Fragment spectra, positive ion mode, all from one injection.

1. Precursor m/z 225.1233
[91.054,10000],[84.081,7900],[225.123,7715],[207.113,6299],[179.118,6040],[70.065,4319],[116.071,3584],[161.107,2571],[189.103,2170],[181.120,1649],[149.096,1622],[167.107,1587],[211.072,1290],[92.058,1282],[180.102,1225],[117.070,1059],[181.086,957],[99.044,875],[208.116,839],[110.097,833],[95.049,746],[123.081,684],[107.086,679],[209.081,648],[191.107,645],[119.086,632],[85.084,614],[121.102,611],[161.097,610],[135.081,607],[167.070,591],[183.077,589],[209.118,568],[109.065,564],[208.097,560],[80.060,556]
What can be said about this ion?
Assigned ions: 207.113 C11H15N2O2+, 179.118 C10H15N2O+, 91.054 C7H7+, 84.081 C5H10N+. Ion C11H17N2O3+, likely [M+H]+ of C11H16N2O3; structure open. Retention time: 131 s.

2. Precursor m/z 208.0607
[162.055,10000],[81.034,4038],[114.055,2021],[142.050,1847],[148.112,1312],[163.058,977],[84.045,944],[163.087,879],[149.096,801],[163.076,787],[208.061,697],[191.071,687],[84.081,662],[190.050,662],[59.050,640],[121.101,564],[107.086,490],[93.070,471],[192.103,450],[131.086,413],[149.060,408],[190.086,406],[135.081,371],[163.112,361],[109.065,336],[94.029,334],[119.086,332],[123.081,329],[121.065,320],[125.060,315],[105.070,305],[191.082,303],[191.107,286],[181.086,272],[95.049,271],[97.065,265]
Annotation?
Fragment formulas: 162.055 C9H8NO2+, 142.050 C6H8NO3+, 81.034 C5H5O+. Ion C10H10NO4+, likely [M+H]+ of C10H9NO4; structure open. Retention time: 127 s.

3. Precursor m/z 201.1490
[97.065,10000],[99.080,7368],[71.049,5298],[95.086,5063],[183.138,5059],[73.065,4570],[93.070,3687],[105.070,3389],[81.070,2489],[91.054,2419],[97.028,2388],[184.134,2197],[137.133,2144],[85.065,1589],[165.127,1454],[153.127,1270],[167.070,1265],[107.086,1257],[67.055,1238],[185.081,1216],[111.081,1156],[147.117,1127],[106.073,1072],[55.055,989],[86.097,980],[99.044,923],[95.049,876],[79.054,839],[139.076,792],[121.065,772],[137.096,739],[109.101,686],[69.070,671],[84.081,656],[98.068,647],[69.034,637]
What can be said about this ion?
Peaks explained: 99.080 C6H11O+, 97.065 C6H9O+, 71.049 C4H7O+. The ion is C11H21O3+. Retention time: 137 s.

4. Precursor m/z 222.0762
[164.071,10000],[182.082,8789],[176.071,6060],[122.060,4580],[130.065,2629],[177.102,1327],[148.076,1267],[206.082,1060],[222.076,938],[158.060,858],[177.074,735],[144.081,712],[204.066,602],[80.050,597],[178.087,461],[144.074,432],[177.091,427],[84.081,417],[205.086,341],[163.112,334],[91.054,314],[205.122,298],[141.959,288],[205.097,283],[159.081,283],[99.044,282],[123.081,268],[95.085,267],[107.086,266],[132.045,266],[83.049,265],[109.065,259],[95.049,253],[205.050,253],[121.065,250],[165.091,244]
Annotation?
Ion C11H12NO4+, likely [M+H]+ of C11H11NO4; structure open. Retention time: 140 s.

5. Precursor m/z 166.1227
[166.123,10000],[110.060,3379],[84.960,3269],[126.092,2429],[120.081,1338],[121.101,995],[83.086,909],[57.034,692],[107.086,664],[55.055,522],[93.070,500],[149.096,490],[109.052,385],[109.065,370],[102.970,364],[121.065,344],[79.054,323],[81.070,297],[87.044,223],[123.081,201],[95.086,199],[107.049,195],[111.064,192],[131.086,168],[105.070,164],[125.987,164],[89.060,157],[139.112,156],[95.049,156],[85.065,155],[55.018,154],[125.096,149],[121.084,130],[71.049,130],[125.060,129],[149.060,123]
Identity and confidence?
Fragments: 126.092 C7H12NO+, 120.081 C8H10N+, 110.060 C6H8NO+. The ion is C10H16NO+. Retention time: 154 s.

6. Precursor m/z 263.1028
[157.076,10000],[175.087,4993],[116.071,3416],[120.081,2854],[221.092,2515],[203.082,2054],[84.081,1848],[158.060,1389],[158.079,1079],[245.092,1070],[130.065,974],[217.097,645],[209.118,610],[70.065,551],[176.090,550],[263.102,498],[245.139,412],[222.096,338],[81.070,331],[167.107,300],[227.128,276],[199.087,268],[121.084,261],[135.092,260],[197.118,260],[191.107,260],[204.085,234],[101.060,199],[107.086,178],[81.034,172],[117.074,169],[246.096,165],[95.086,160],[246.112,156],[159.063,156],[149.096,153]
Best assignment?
Assigned ions: 175.087 C10H11N2O+, 157.076 C10H9N2+. Ion C13H15N2O4+, likely [M+H]+ of C13H14N2O4; structure open. Likely class: Indoles and derivatives. Retention time: 130 s.
Candidates for C13H14N2O4 [M+H]+, with the chance of each: CC(=O)N1C(C(=O)O)CC2(O)c3ccccc3NC12, p=40% | 2-acetamido-3-(2-oxo-1,3-dihydroindol-3-yl)propanoic acid, CC(=O)NC(CC1C(=O)Nc2ccccc21)C(=O)O, p=16% | other, p=44%

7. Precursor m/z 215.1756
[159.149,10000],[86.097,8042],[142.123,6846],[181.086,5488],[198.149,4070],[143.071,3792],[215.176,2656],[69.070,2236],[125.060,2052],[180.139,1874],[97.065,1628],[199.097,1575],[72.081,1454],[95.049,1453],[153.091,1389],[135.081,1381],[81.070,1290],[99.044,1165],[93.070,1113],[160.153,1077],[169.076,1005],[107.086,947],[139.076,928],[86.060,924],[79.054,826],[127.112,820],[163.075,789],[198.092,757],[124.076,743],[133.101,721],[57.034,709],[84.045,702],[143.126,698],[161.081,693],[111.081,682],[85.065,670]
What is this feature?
Fragment formulas: 159.149 C8H19N2O+, 86.097 C5H12N+. Ion C11H23N2O2+, likely [M+H]+ of C11H22N2O2; structure open. Likely class: Carboxylic acids and derivatives. Retention time: 131 s.
Candidates for C11H22N2O2 [M+H]+, with the chance of each: N-[5-(propanoylamino)pentyl]propanamide, CCC(=O)NCCCCCNC(=O)CC, p=48% | other, p=52%

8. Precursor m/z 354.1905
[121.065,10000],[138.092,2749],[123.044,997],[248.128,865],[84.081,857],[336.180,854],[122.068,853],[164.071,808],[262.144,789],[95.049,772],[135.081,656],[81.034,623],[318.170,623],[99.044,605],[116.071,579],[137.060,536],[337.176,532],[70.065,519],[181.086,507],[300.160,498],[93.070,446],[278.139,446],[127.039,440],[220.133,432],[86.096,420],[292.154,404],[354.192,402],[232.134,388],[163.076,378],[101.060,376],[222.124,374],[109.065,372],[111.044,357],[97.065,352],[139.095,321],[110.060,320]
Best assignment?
Main product ions: 138.092 C8H12NO+, 121.065 C8H9O+. Ion C18H28NO6+, likely [M+H]+ of C18H27NO6; structure open. Likely class: Phenols. Retention time: 140 s.

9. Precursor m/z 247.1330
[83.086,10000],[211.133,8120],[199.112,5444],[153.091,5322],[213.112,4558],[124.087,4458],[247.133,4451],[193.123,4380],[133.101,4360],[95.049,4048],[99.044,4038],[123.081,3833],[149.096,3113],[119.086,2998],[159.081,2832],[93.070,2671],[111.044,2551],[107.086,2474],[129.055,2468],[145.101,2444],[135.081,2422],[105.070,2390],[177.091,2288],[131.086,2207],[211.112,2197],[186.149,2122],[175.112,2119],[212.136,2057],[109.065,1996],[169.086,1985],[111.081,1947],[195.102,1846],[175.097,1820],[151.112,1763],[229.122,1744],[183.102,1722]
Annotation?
Assigned ions: 199.112 C14H15O+, 193.123 C12H17O2+, 153.091 C9H13O2+, 133.101 C10H13+, 95.049 C6H7O+, 83.086 C6H11+. The ion is best explained as C15H19O3+. Retention time: 150 s.

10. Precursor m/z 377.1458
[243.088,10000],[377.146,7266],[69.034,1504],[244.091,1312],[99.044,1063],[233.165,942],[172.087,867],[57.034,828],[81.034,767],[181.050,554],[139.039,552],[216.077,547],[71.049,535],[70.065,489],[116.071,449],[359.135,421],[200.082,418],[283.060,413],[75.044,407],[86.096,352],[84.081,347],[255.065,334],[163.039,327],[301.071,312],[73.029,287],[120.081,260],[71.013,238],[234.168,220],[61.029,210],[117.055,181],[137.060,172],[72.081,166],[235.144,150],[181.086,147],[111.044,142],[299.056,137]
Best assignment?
Main product ions: 243.088 C12H11N4O2+, 69.034 C4H5O+. Formula C17H20N4O6, ion [M+H]+. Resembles Riboflavin ([nH]1c(=O)nc2n(CC(O)C(O)C(O)CO)c3cc(C)c(C)cc3nc-2c1=O) but not peak for peak; possibly an isomer. Class: Organoheterocyclic compounds > Pteridines and derivatives. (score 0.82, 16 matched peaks). Retention time: 146 s.

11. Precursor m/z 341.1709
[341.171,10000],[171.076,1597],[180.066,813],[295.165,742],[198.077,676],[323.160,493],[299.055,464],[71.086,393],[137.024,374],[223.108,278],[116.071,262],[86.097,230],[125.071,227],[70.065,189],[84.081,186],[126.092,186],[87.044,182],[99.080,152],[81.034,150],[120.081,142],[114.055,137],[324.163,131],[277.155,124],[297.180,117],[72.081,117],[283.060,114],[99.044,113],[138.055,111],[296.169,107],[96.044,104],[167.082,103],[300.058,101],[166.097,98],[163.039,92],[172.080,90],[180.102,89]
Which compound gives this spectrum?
Fragments: 295.165 C15H23N2O4+, 198.077 C9H12NO4+, 180.066 C9H10NO3+, 171.076 C7H11N2O3+. Ion C16H25N2O6+, likely [M+H]+ of C16H24N2O6; structure open. Retention time: 154 s.
Candidates for C16H24N2O6 [M+H]+, with the chance of each: Miridesap, O=C(O)C1CCCN1C(=O)CCCCC(=O)N1CCCC1C(=O)O, p=17% | other, p=83%

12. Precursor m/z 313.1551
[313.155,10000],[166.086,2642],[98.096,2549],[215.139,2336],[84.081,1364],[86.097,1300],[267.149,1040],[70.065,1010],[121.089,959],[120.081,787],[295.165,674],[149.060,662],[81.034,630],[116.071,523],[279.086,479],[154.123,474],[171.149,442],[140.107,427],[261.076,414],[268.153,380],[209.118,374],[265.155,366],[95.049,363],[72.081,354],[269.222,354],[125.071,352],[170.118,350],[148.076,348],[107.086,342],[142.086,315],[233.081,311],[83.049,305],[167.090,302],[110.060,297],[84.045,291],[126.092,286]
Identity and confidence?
Peaks explained: 267.149 C17H19N2O+, 166.086 C9H12NO2+, 98.096 C6H12N+, 86.097 C5H12N+, 84.081 C5H10N+, 70.065 C4H8N+. Ion C18H21N2O3+, likely [M+H]+ of C18H20N2O3; structure open. Retention time: 150 s.
Candidates for C18H20N2O3 [M+H]+, with the chance of each: Phe-Phe, NC(Cc1ccccc1)C(=O)NC(Cc1ccccc1)C(=O)O, p=7% | Cc1ccc(NC(=O)NC(Cc2ccccc2)C(=O)O)cc1C, p=5% | other, p=88%

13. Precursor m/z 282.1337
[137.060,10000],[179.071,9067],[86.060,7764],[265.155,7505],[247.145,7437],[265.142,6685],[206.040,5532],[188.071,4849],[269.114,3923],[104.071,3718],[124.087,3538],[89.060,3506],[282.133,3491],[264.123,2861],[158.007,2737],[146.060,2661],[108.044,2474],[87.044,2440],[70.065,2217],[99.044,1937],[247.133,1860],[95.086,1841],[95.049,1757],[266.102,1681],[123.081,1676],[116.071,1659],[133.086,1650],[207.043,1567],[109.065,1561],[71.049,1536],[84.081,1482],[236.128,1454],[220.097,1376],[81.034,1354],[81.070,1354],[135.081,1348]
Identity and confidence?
Fragments: 188.071 C11H10NO2+, 179.071 C10H11O3+, 137.060 C8H9O2+, 104.071 C4H10NO2+, 89.060 C4H9O2+, 86.060 C4H8NO+. The ion is C14H20NO5+. Retention time: 145 s.

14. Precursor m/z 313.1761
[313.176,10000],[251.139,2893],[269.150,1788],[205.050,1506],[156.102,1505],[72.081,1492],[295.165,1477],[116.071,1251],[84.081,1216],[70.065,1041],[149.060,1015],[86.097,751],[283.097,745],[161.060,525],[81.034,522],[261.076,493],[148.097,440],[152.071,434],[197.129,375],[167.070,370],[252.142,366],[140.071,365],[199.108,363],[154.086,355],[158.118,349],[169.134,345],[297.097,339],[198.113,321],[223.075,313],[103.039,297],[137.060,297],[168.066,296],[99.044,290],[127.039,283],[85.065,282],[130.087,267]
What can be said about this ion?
Tentative composition C15H25N2O5+. Another ion of the same compound would help confirm this. Retention time: 129 s.

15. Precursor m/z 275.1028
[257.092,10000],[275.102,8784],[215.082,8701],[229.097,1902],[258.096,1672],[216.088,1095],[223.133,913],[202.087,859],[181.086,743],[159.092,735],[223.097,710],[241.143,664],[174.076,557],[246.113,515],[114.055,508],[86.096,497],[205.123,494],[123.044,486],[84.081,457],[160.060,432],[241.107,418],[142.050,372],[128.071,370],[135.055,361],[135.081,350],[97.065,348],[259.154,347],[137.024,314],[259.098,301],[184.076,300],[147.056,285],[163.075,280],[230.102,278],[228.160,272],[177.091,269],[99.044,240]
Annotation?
Fragments: 257.092 C14H13N2O3+, 229.097 C13H13N2O2+, 215.082 C12H11N2O2+. Ion C14H15N2O4+, likely [M+H]+ of C14H14N2O4; structure open. Retention time: 148 s.

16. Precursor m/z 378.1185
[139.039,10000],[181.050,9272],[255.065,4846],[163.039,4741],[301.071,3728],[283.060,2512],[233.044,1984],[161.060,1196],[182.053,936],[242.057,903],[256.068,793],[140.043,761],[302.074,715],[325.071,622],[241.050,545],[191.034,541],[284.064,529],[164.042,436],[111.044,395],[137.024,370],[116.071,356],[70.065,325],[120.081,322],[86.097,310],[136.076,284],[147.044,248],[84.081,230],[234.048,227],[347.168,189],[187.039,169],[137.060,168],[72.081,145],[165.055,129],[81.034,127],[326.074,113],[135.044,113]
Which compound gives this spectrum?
Fragment formulas: 181.050 C9H9O4+, 139.039 C7H7O3+. The ion is C18H20NO8+. Retention time: 138 s.

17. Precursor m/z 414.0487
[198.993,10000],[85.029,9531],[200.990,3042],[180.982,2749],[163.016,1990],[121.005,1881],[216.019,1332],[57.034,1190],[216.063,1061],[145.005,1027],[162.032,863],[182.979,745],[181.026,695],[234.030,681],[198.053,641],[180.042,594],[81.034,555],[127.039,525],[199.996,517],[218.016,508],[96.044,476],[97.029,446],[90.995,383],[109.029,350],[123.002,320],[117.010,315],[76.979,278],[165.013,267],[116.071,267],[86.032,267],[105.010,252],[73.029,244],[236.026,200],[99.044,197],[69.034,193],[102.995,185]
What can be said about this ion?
Main product ions: 198.993 C6H9Cl2O3+, 85.029 C4H5O2+. The ion is C12H23Cl3NO8+. Likely class: Organooxygen compounds. Retention time: 145 s.

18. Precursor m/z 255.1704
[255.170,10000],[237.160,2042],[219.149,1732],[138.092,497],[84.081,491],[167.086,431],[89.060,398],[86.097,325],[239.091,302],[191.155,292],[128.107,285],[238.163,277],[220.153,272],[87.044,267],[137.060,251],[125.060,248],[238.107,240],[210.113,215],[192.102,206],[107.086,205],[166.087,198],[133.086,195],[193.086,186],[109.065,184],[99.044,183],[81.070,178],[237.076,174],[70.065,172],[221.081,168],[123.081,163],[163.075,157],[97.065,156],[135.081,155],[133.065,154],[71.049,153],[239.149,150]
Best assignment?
Assigned ions: 237.160 C13H21N2O2+, 219.149 C13H19N2O+, 138.092 C8H12NO+, 84.081 C5H10N+. Tentative composition C13H23N2O3+. Retention time: 134 s.

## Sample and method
Source: Homo sapiens
Instrument: Q Exactive
Study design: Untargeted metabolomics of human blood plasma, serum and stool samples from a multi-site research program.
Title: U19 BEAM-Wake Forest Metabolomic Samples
